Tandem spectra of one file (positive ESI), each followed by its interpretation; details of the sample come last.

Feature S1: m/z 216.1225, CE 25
{216.1229, 100} <C10H18NO4+ precursor>, {196.1066, 2}, {159.0650, 17} <C7H11O4+ loss of C3H7N>, {129.0490, 2}, {115.0385, 6} <C5H7O3+>, {102.0908, 5} <C5H12NO+>
-> Ion formula C10H18NO4+; adduct and structure open. Retention 1.3 min.

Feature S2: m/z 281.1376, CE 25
{281.1379, 100} <C15H21O5+ precursor>, {258.9924, 2}, {209.0232, 3}, {195.1405, 3}, {147.0641, 7} <C6H11O4+>, {137.1019, 2}, {135.0800, 55} <C9H11O+>, {129.0541, 8} <C6H9O3+>, {119.0844, 5} <C9H11+>, {111.0438, 4} <C6H7O2+>, {107.0851, 14} <C8H11+>
-> Ion formula C15H21O5+; adduct and structure open. Retention 2.9 min.
Chance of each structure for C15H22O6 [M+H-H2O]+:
  10% Cc1ccc(C2OC(CO)C(O)C(C(O)CO)O2)cc1C
  5% Cc1ccc(C2OCC(O)C(C(O)C(O)CO)O2)cc1C
  85% something else

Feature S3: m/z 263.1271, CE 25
{263.1275, 100} <C15H19O4+ precursor>, {135.0795, 5} <C9H11O+>, {129.0538, 5} <C6H9O3+>, {111.0442, 2} <C6H7O2+>, {107.0848, 2} <C8H11+>
-> Ion formula C15H19O4+; adduct and structure open. Retention 10.3 min.

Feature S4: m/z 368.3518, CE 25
{368.3521, 100} <C23H46NO2+ precursor>, {311.2928, 23} <C20H39O2+ loss of C3H7N>, {249.0509, 4}, {196.8517, 5}, {178.1972, 5}, {157.8231, 5}, {102.0911, 13} <C5H12NO+>
-> Ion formula C23H46NO2+; adduct and structure open. Retention 15.0 min.

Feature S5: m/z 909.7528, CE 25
{909.7516, 60} <C58H101O7+ precursor>, {907.7244, 3}, {906.7205, 4}, {629.5115, 48} <C40H69O5+>, {627.4963, 49} <C40H67O5+>, {601.5174, 75} <C39H69O4+>, {347.2573, 25} <C22H35O3+>, {339.2874, 3}, {329.2464, 4} <C22H33O2+>, {291.2312, 100} <C19H31O2+>, {265.2515, 5} <C18H33O+>, {263.2366, 5} <C18H31O+>, {165.1269, 3}, {135.1162, 3}, {123.1162, 3}, {121.1007, 3}, {109.1005, 4}, {101.0835, 3}
-> Ion C58H101O7+, likely [M+H]+ of C58H100O7; structure open. Likely class: Glycerolipids. Retention 26.7 min.
Chance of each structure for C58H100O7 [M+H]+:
  17% CCCCCC=CCC=CCCCCCCCC(=O)OC(COC(=O)CCCCCCCC=CCCCCCCCC)COC(=O)CCCCCCCCc1oc(CCCCC)cc1C (in silico)
  83% something else

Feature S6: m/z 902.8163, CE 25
{900.7013, 3}, {715.2371, 2}, {605.5491, 52} <C39H73O4+>, {603.5323, 100} <C39H71O4+>, {601.5176, 69} <C39H69O4+>, {599.5010, 4}, {502.4637, 2}, {461.6619, 2}, {394.1861, 2}, {339.2905, 3}, {325.9679, 3}, {287.1821, 2}, {265.2524, 4}, {263.2358, 3}, {247.1072, 2}, {102.1368, 2}
-> triacylglycerol; TG 54:3; C57H104O6; [M+NH4]+. Retention 27.9 min.

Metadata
Sample origin: Hevea collina
Instrument: Thermo LTQ XL
Study design: Latex lipidomes of six Hevea species and varieties were compared to find lipid differences that may underlie latex properties. H. brasiliensis was compared with related Hevea species, using three biological replicates per sample.
Method: positive mode, reversed phase C18
Material: latex
Run details: chromatography: Reversed phase; CERI L-column3 C18 Metal-Free column (100 x 2mm, 2µm); sample source: Latex
Dataset: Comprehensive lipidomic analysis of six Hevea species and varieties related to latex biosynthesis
